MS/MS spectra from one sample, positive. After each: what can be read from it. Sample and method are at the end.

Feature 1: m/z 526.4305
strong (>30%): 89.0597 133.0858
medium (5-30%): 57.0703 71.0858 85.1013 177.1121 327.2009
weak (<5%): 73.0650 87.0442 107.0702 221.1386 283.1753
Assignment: C27H60NO8+; most likely C27H56O8 as [M+NH4]+. No structure assigned. Class: Organooxygen compounds. Confidence 0.98. RT 7.4 min.
Peak assignments: 57.0703 C4H9+; 71.0858 C5H11+; 85.1013 C6H13+; 327.2009 C14H31O8+ (loss of C13H29N)
Candidates for C27H56O8 [M+NH4]+, with the chance of each: 0.19 CCCCCCCCCCCCCOCCOCCOCCOCCOCCOCCOCCO; 0.10 CCCCCCCCCCCC(C)OCCOCCOCCOCCOCCOCCOCCO (in silico); 0.71 not listed

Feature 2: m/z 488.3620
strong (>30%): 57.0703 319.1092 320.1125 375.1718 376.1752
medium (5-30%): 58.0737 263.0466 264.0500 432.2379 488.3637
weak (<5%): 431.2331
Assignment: No confident match or formula. RT 7.3 min.

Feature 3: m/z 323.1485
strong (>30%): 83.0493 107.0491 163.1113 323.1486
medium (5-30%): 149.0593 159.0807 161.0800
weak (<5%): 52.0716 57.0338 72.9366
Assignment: Ion formula probably C17H23O6+. May be an in-source fragment. Confidence 0.50. RT 6.2 min.
Peak assignments: 57.0338 C3H5O+; 83.0493 C5H7O+; 107.0491 C7H7O+; 149.0593 C9H9O2+ (loss of C8H14O4); 159.0807 C11H11O+ (loss of C6H12O5); 161.0800 C7H13O4+ (loss of C10H10O2); 163.1113 C11H15O+ (loss of C6H8O5); 323.1486 precursor

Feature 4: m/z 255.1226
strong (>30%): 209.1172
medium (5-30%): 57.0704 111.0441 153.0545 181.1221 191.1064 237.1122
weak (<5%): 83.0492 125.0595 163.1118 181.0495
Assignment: C13H19O5+; most likely C13H18O5 as [M+H]+. No structure assigned. Confidence 0.96. RT 5.2 min.
Peak assignments: 57.0704 C4H9+ (loss of C9H10O5); 111.0441 C6H7O2+ (loss of C7H12O3); 153.0545 C8H9O3+ (loss of C5H10O2); 181.0495 C9H9O4+ (loss of C4H10O); 181.1221 C11H17O2+ (loss of C2H2O3); 191.1064 C12H15O2+ (loss of CH2O2 + H2O); 209.1172 C12H17O3+ (loss of CH2O2); 237.1122 C13H17O4+ (loss of H2O)
Candidates for C13H18O5 [M+H]+, with the chance of each: 0.26 CC(=O)C(CC(=O)O)C1=C(O)CC(C)(C)CC1=O; 0.22 CC1(C)CC(=O)C(=C(O)CCCC(=O)O)C(=O)C1; 0.09 CC1(C)CC2(C)CC(=O)C1C(C(=O)O)C2C(=O)O; 0.43 not listed

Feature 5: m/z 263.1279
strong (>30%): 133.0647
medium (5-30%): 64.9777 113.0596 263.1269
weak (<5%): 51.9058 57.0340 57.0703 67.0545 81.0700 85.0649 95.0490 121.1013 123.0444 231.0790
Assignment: The ion is C15H19O4+. Confidence 1.00. RT 5.9 min.
Peak assignments: 57.0340 C3H5O+; 57.0703 C4H9+; 67.0545 C5H7+ (loss of C10H12O4); 81.0700 C6H9+ (loss of C9H10O4); 95.0490 C6H7O+ (loss of C9H12O3); 113.0596 C6H9O2+ (loss of C9H10O2); 121.1013 C9H13+ (loss of C6H6O4); 133.0647 C9H9O+ (loss of C6H10O3); 263.1269 precursor

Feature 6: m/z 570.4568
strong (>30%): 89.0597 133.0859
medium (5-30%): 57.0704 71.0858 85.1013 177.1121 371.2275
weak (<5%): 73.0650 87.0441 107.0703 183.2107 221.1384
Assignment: C29H64NO9+; most likely C29H60O9 as [M+NH4]+. No structure assigned. Confidence 0.94. RT 7.4 min.
Peak assignments: 57.0704 C4H9+; 71.0858 C5H11+; 85.1013 C6H13+; 87.0441 C4H7O2+; 89.0597 C4H9O2+; 133.0859 C6H13O3+; 177.1121 C8H17O4+; 371.2275 C16H35O9+ (loss of C13H29N)
Candidates for C29H60O9 [M+NH4]+, with the chance of each: 0.26 CCCCCCCCCCCC(C)OCCOCCOCCOCCOCCOCCOCCOCCO; 0.14 CCCCCCCCCCCCCOCCOCCOCCOCCOCCOCCOCCOCCO; 0.04 CCCCCCCCCCC(CC)OCCOCCOCCOCCOCCOCCOCCOCCO (in silico); 0.03 CCCCCCC(CCCCCC)OCCOCCOCCOCCOCCOCCOCCOCCO (in silico); 0.53 not listed

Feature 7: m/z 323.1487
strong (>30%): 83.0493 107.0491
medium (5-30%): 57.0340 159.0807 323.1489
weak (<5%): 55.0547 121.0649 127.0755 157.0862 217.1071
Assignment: Ion formula probably C17H23O6+. May be an in-source fragment. Confidence 0.82. RT 8.5 min.
Peak assignments: 57.0340 C3H5O+; 83.0493 C5H7O+; 107.0491 C7H7O+; 127.0755 C7H11O2+ (loss of C10H12O4); 159.0807 C11H11O+ (loss of C6H12O5); 323.1489 precursor

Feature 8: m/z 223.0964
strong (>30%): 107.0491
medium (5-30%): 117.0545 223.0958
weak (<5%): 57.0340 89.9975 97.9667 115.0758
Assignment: C12H15O4+; most likely C12H14O4 as [M+H]+. No structure assigned. Confidence 0.86. RT 5.5 min.
Peak assignments: 57.0340 C3H5O+ (loss of C9H10O3); 107.0491 C7H7O+ (loss of C5H8O3); 117.0545 C5H9O3+ (loss of C7H6O); 223.0958 precursor

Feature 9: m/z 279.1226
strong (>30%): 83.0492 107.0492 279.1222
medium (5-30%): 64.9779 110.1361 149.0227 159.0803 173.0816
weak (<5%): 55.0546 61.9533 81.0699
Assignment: The ion is C15H19O5+. Confidence 0.95. RT 8.7 min.
Peak assignments: 55.0546 C4H7+; 81.0699 C6H9+ (loss of C9H10O5); 83.0492 C5H7O+ (loss of C10H12O4); 107.0492 C7H7O+ (loss of C8H12O4); 149.0227 C8H5O3+ (loss of C7H14O2); 159.0803 C11H11O+ (loss of C4H8O4); 173.0816 C8H13O4+ (loss of C7H6O); 279.1222 precursor

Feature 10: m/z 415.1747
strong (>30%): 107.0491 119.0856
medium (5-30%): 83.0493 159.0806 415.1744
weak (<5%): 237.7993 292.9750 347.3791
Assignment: The ion is C23H27O7+. Confidence 0.96. RT 9.4 min.
Peak assignments: 83.0493 C5H7O+; 107.0491 C7H7O+; 119.0856 C9H11+; 159.0806 C11H11O+; 415.1744 precursor

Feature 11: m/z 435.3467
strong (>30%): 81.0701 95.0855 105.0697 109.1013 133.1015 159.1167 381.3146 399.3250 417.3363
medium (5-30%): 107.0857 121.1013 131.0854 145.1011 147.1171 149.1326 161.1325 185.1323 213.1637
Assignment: The ion is C27H47O4+. Confidence 1.00. RT 5.4 min.
Peak assignments: 81.0701 C6H9+; 95.0855 C7H11+; 105.0697 C8H9+; 107.0857 C8H11+; 109.1013 C8H13+; 121.1013 C9H13+; 131.0854 C10H11+; 133.1015 C10H13+; 145.1011 C11H13+; 147.1171 C11H15+; 149.1326 C11H17+; 159.1167 C12H15+; 161.1325 C12H17+; 185.1323 C14H17+; 213.1637 C16H21+; 381.3146 C27H41O+ (loss of 3 H2O); 399.3250 C27H43O2+ (loss of 2 H2O); 417.3363 C27H45O3+ (loss of H2O)

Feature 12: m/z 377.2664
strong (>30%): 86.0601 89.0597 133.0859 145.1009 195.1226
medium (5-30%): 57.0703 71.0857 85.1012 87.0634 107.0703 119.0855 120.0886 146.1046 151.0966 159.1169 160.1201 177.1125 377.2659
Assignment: The ion is C21H38NaO4+. This ion alone may not settle the call. Confidence 0.91. RT 7.4 min.
Peak assignments: 57.0703 C4H9+; 71.0857 C5H11+; 85.1012 C6H13+; 107.0703 C4H11O3+; 119.0855 C9H11+; 145.1009 C11H13+; 151.0966 C6H15O4+; 159.1169 C12H15+; 377.2659 precursor

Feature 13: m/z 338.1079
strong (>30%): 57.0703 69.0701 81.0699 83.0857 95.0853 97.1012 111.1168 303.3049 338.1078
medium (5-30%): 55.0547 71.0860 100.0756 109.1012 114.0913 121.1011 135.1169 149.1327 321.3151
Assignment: Level 4: C12H20NO10+. RT 9.2 min.
Peak assignments: 55.0547 C4H7+; 57.0703 C4H9+; 69.0701 C5H9+; 71.0860 C5H11+; 81.0699 C6H9+; 83.0857 C6H11+; 95.0853 C7H11+; 97.1012 C7H13+; 100.0756 C5H10NO+; 109.1012 C8H13+; 111.1168 C8H15+; 114.0913 C6H12NO+; 121.1011 C9H13+; 135.1169 C10H15+; 338.1078 precursor

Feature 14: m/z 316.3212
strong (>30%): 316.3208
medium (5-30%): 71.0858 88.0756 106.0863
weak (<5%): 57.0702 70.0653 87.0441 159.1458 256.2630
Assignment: The ion is C19H42NO2+. Confidence 1.00. RT 6.0 min.
Peak assignments: 57.0702 C4H9+; 71.0858 C5H11+; 87.0441 C4H7O2+; 256.2630 C16H34NO+ (loss of C3H8O); 316.3208 precursor

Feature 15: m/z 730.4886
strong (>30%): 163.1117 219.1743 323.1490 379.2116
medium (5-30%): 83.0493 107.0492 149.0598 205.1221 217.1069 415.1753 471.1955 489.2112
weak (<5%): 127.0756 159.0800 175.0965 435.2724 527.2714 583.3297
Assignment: C42H68NO9+; most likely C42H64O9 as [M+NH4]+. No structure assigned. Confidence 0.91. RT 8.5 min.
Peak assignments: 83.0493 C5H7O+; 107.0492 C7H7O+; 149.0598 C9H9O2+; 163.1117 C11H15O+; 205.1221 C13H17O2+; 217.1069 C10H17O5+; 219.1743 C15H23O+; 323.1490 C17H23O6+; 379.2116 C21H31O6+; 415.1753 C23H27O7+; 489.2112 C26H33O9+
Candidates for C42H64O9 [M+NH4]+, with the chance of each: 0.12 CCC(=O)OCC(CO)(COC(=O)CCc1cc(C(C)(C)C)c(O)c(C(C)(C)C)c1)COC(=O)CCc1cc(C(C)(C)C)c(O)c(C(C)(C)C)c1 (in silico); 0.08 CC(C)(C)c1cc(CCC(=O)OCC(CO)(COCC2CO2)COC(=O)CCc2cc(C(C)(C)C)c(O)c(C(C)(C)C)c2)cc(C(C)(C)C)c1O (in silico); 0.80 not listed

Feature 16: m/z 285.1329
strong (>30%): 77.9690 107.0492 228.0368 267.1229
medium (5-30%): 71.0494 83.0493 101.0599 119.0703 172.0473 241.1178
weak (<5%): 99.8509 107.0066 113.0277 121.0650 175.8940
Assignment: C14H21O6+; most likely C14H20O6 as [M+H]+. No structure assigned. Class: Fatty Acyls. Confidence 0.93. RT 5.3 min.
Peak assignments: 71.0494 C4H7O+; 83.0493 C5H7O+; 101.0599 C5H9O2+ (loss of C9H12O4); 107.0492 C7H7O+ (loss of C7H14O5); 119.0703 C5H11O3+ (loss of C9H10O3); 267.1229 C14H19O5+ (loss of H2O)
Candidates for C14H20O6 [M+H]+, with the chance of each: 0.18 O=C(CCc1ccc(O)cc1)OCC(CO)(CO)CO (in silico); 0.82 not listed

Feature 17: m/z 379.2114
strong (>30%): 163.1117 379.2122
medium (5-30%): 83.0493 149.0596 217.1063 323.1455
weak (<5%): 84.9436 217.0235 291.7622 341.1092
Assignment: The ion is C21H31O6+. May be an in-source fragment. Confidence 0.97. RT 8.5 min.
Peak assignments: 83.0493 C5H7O+; 149.0596 C9H9O2+; 163.1117 C11H15O+; 217.1063 C10H17O5+ (loss of C11H14O); 379.2122 precursor

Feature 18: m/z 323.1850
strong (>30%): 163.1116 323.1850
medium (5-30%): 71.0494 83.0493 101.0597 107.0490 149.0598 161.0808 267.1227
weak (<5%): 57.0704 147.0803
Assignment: Ion formula probably C18H27O5+. Confidence 0.60. RT 8.0 min.
Peak assignments: 57.0704 C4H9+; 71.0494 C4H7O+; 83.0493 C5H7O+; 101.0597 C5H9O2+; 107.0490 C7H7O+; 149.0598 C9H9O2+ (loss of C9H18O3); 161.0808 C7H13O4+ (loss of C11H14O); 163.1116 C11H15O+ (loss of C7H12O4); 267.1227 C14H19O5+ (loss of C4H8); 323.1850 precursor

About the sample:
Mass spectrometer: Q Exactive
Method: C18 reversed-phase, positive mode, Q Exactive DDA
Run type: blank
Study: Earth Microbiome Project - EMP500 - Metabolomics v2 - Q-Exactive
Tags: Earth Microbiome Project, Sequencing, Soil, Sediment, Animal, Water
